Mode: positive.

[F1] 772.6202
strong (>30%): 184.0731 [C5H15NO4P+]
medium (5-30%): 185.0769 195.0027 772.6141 [C44H87NO7P+ precursor]
weak (<5%): 631.5772 [C38H80O4P+ (loss of C6H7NO3)]
Assignment: ether phosphatidylcholine; PC O-36:2; C44H86NO7P; [M+H]+. Sum composition; the individual chains are not resolved. It comes off at 10.4 min.

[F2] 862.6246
strong (>30%): 264.2679 [C18H34N+] 520.5076 [C34H66NO2+] 521.5120
medium (5-30%): 139.0694 208.0025 253.2697 265.2687 266.2775 282.2867 283.2777 284.2907 389.3049 474.3851 502.4979 [C34H64NO+] 504.5112 [C34H66NO+] 522.5173 682.5609 [C40H76NO7+ (loss of C6H12O6)] 844.6218 845.6295 846.6146
weak (<5%): 146.0500 560.3666
Assignment: [M+H]+ of C46H87NO13. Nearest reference: Hex2Cer 18:1;O2/16:0; the fit is partial. It comes off at 10.4 min.

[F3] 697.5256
strong (>30%): 514.4577 515.4625 638.4511 [C34H66NNaO6P+ (loss of C3H9N)] 697.5244 [C37H75N2NaO6P+ precursor]
medium (5-30%): 86.1014 146.9828 [C4H4O4P+] 184.0746 [C12H10NO+] 189.0854 427.2325 [C19H37N2NaO5P+] 444.3400 474.4590 [C30H61NNaO+] 492.4747 516.4834 639.4495 640.4578
weak (<5%): 264.2645 [C16H35NNa+] 281.2680 327.1963 387.2866 407.2675 [C22H41NaO3P+] 695.3837 695.4985
Assignment: Likely formula C37H75N2O6P ([M+Na]+, ion C37H75N2NaO6P+). It comes off at 10.4 min.

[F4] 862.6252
strong (>30%): 264.2686 [C18H34N+] 520.5074 [C34H66NO2+] 521.5140
medium (5-30%): 252.2653 265.2714 282.2808 502.4971 [C34H64NO+] 503.4994 522.5168 844.6148 [C46H86NO12+ (loss of H2O)] 845.6215
weak (<5%): 504.5117 [C34H66NO+]
Assignment: Hex2Cer 18:1;O2/16:0, C46H87NO13, [M+H]+ (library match). It comes off at 10.5 min.

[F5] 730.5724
strong (>30%): 184.0724 [C5H15NO4P+] 337.2694 [C21H37O3+] 339.2884 [C21H39O3+]
medium (5-30%): 135.1191 294.3085 338.2766 392.2882 [C20H43NO4P+] 589.5555 [C39H73O3+ (loss of C2H8NO4P)]
weak (<5%): 155.1797 340.2927 587.5323 [C39H71O3+ (loss of C2H10NO4P)]
Assignment: The ion is C41H81NO7P+. Class: Glycerophospholipids. It comes off at 10.5 min.

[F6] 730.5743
strong (>30%): 184.0732 [C5H15NO4P+] 337.2746 [C24H35N+•] 339.2877 [C21H39O3+]
medium (5-30%): 306.2846 307.2985 [C21H39O+] 308.3012 392.2930 [C27H38NO+] 589.5518 [C39H73O3+ (loss of C2H8NO4P)]
weak (<5%): 591.5427 [C35H76O4P+ (loss of C6H5NO3)]
Assignment: The ion is C41H81NO7P+. It comes off at 10.6 min.

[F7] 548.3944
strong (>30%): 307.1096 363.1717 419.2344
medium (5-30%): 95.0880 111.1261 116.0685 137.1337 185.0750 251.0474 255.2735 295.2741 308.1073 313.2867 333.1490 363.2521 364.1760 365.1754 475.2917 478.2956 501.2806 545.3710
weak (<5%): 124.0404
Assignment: No annotation. It comes off at 10.6 min.

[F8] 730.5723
strong (>30%): 184.0734 337.2722 [C21H37O3+] 339.2898 [C24H37N+•]
medium (5-30%): 79.0546 [C6H7+] 95.0823 97.0626 109.1041 142.0277 307.2993 [C21H39O+] 338.2745 340.2932 341.2997 392.2893 [C20H43NO4P+] 589.5598 590.5763
weak (<5%): 97.0966 104.1092 137.1389 161.1310 [C12H17+] 299.2809 416.2865 730.5693 [C41H81NO7P+ precursor]
Assignment: The ion is C41H81NO7P+. Class: Glycerophospholipids. It comes off at 10.6 min.

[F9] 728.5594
strong (>30%): 337.2754 [C24H35N+•] 339.2869 [C21H39O3+] 589.5516 [C39H73O3+ (loss of C2H6NO4P)]
medium (5-30%): 83.0850 [C6H11+] 109.0972 109.1153 133.9755 135.1147 181.1610 197.2271 211.2493 279.1524 308.3003 338.2754 340.2853 366.3110 390.2827 392.2887 [C20H43NO4P+] 463.3078 590.5543 591.5440 [C35H76O4P+ (loss of C6H3NO3)] 726.5393
Assignment: The ion is C41H79NO7P+. It comes off at 10.8 min.

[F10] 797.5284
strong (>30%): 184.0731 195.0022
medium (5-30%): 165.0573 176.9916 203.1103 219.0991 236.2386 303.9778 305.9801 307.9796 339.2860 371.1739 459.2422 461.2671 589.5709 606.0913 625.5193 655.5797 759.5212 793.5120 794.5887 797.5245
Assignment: No annotation. It comes off at 10.9 min.

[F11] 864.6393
strong (>30%): 264.2687 [C18H34N+] 520.5081 [C34H66NO2+] 522.5192 [C34H68NO2+] 540.5336 [C34H70NO3+] 541.5345
medium (5-30%): 256.2810 265.2728 282.2744 284.3003 302.3045 [C18H40NO2+] 309.2677 363.2308 [C25H31O2+] 502.4917 503.5117 504.5150 521.5186 523.5306 524.5857 542.5462 [C34H72NO3+] 638.4585 697.5323 860.6116
Assignment: Likely formula C46H89NO13 ([M+H]+, ion C46H90NO13+). It comes off at 10.9 min.

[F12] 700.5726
strong (>30%): 264.2684 [C18H34N+]
medium (5-30%): 252.2685 [C17H34N+] 265.2702 282.2771 [C18H36NO+] 339.2894 502.4981 [C34H64NO+ (loss of C6H14O7)] 504.5055 514.4578 515.4656 [C31H63O5+ (loss of C9H15NO3)] 520.5106 638.4511 639.4597 640.4615 682.5592 [C40H76NO7+ (loss of H2O)] 697.5189
weak (<5%): 521.5169
Assignment: HexCer 18:1;O2/16:0, C40H77NO8, [M+H]+; hexosylceramide by its class-specific fragments. It comes off at 10.9 min.

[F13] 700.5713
strong (>30%): 264.2679 [C18H34N+]
medium (5-30%): 252.2689 265.2713 282.2802 502.4953 [C34H64NO+ (loss of C6H14O7)] 520.5099 521.5115 682.5633
Assignment: Level 3: HexCer 18:1;O2/16:0 | C40H77NO8 | [M+H]+. It comes off at 10.9 min.

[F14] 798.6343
strong (>30%): 184.0720 [C5H15NO4P+]
medium (5-30%): 97.1016 [C7H13+] 111.0814 111.1126 123.1214 176.9908 185.0698 195.0032 [C5H8O6P+] 305.9792 336.2237 393.2071 422.2258 [C19H37NO7P+] 515.3640 524.3427 590.5643 603.5383 614.5066 661.5488 794.6159 795.5957 796.6021 798.6328 [C46H89NO7P+ precursor]
Assignment: Level 3: PC O-38:3 | C46H88NO7P | [M+H]+. It comes off at 11.0 min.

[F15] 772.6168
strong (>30%): 184.0708 [C9H12O4+•] 195.0006
medium (5-30%): 101.0387 [C8H5+] 185.0832 [C12H11NO+•] 221.2306 237.1116 [C13H17O4+] 247.9320 338.1275 339.2979 575.4986 [C37H67O4+ (loss of C7H20NO3P)] 577.5182 [C37H69O4+ (loss of C7H18NO3P)] 578.5315 579.5121 599.4902 606.5598 [C42H72NO+ (loss of C2H15O6P)] 607.5664 631.5602 [C41H75O4+ (loss of C3H12NO3P)] 726.5170 731.5184 733.4994 769.5928 772.6245 [C44H87NO7P+ precursor]
Assignment: ether phosphatidylcholine; PC O-36:2; C44H86NO7P; [M+H]+. It comes off at 11.1 min.

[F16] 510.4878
strong (>30%): 236.2363 [C16H30N+] 264.2676 [C18H34N+]
medium (5-30%): 142.9364 224.2390 237.2401 252.2676 [C17H34N+] 254.2463 [C16H32NO+] 256.2644 265.2704 282.2772 [C18H36NO+]
weak (<5%): 84.0884
Assignment: Cer 32:1;O2, C32H63NO3, [M+H]+; ceramide by its class-specific fragments. It comes off at 11.3 min.

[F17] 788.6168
strong (>30%): 184.0718 [C5H15NO4P+]
medium (5-30%): 162.9754 182.0858 377.1608 421.2819 [C25H42O3P+] 601.5010 603.5307 [C39H71O4+ (loss of C5H16NO4P)] 605.5701 639.4834 788.6117 [C44H87NO8P+ precursor]
weak (<5%): 125.0029 138.0692 184.1089 [C6H19NO3P+] 185.0710 195.0010 504.3287 537.2091 645.6007 659.5056
Assignment: Lipid: PC 36:1 (C44H86NO8P, [M+H]+). It comes off at 11.6 min.

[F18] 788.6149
strong (>30%): 184.0722 [C5H15NO4P+]
medium (5-30%): 185.0765 195.0024 210.9787 239.0959 601.4981 603.5291 [C39H71O4+ (loss of C5H16NO4P)] 605.5579 627.5370 786.5828 788.6141 [C44H87NO8P+ precursor]
weak (<5%): 192.1839 283.3011 297.1274 333.0830 474.4611 [C32H60NO+] 607.5524 644.4913 786.5250 786.6819
Assignment: Level 3: PC 36:1 | C44H86NO8P | [M+H]+. It comes off at 11.6 min.

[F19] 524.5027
strong (>30%): 250.2527 [C17H32N+]
medium (5-30%): 238.2521 [C16H32N+] 251.2563 264.2687 [C18H34N+] 268.2625 [C17H34NO+] 269.2633
weak (<5%): 142.0934 325.0706
Assignment: Likely formula C33H65NO3 ([M+H]+, ion C33H66NO3+). It comes off at 11.9 min.

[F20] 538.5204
strong (>30%): 264.2682 [C18H34N+] 282.2788 [C18H36NO+]
medium (5-30%): 127.0583 192.1121 237.1074 252.2641 253.2681 256.2684 265.2677 265.3109 281.2912 283.2802 309.1317 324.3658 336.2269 358.2103 379.1674 382.3520 383.3552 451.2312 516.9714 520.4977
Assignment: [M+H]+ of Cer 18:1;O2/16:0, C34H67NO3 (rule-based lipid annotation). It comes off at 12.4 min.

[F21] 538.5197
strong (>30%): 264.2667 [C18H34N+]
medium (5-30%): 95.0839 [C7H11+] 252.2684 [C17H34N+] 256.2603 [C16H34NO+] 265.2721 282.2795 283.2833 299.3027 382.3505 521.5302
weak (<5%): 116.0502 140.1037 177.0854 253.0797 266.2637 271.2689 295.1642 301.1838
Assignment: [M+H]+ of Cer 18:1;O2/16:0, C34H67NO3 (rule-based lipid annotation). Double-bond positions are not determined. It comes off at 12.4 min.

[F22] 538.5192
strong (>30%): 264.2686 [C18H34N+]
medium (5-30%): 252.2685 [C17H34N+] 265.2717 282.2791 [C18H36NO+]
Assignment: Head-group and chain ions give ceramide: Cer 18:1;O2/16:0, C34H67NO3, [M+H]+. It comes off at 12.5 min.

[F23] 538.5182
strong (>30%): 264.2675 [C18H34N+]
medium (5-30%): 252.2681 [C17H34N+] 265.2708 282.2789 [C18H36NO+]
Assignment: [M+H]+ of Cer 18:1;O2/16:0, C34H67NO3 (rule-based lipid annotation). It comes off at 12.5 min.

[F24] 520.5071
strong (>30%): 264.2690
medium (5-30%): 252.2758 265.2709 282.2788 [C18H36NO+]
weak (<5%): 99.0448 132.9842 137.0908 231.0580 449.9149
Assignment: Fragments are those of a ceramide. Mass fits Cer 18:1;O2/16:0, C34H67NO3, as [M+H-H2O]+. It comes off at 12.5 min.

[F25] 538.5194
strong (>30%): 264.2682 [C18H34N+]
medium (5-30%): 252.2693 265.2717 282.2790 [C18H36NO+]
Assignment: Fragments are those of a ceramide. Mass fits Cer 18:1;O2/16:0, C34H67NO3, as [M+H]+. It comes off at 12.6 min.

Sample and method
Sample origin: Homo sapiens
Mass spectrometer: maXis
Extract: ethyl acetate and methanol
Method: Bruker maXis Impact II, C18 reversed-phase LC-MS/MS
Clinical group: cystic fibrosis
Material: sputum
Study: Longitudinal CF Sputum Samples
